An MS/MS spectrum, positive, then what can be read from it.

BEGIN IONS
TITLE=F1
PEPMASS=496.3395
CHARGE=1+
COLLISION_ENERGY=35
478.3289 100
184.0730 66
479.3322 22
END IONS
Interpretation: Composition C24H51NO7P+; not identified further. Observed at 5396 s.
Assigned peaks: m/z 184.0730 C5H15NO4P+; m/z 478.3289 C24H49NO6P+ loss of H2O

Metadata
Listed for the study as a whole: Petroselinum crispum, blank sample
MS platform: LTQ-FT (Thermo Fisher Scientific)
Sample: treatment: cultivation shelf grown; tissue: root; cultivar: Paramount; organism: Petroselinum crispum
Title: LC-MS analysis of parsley
Accession: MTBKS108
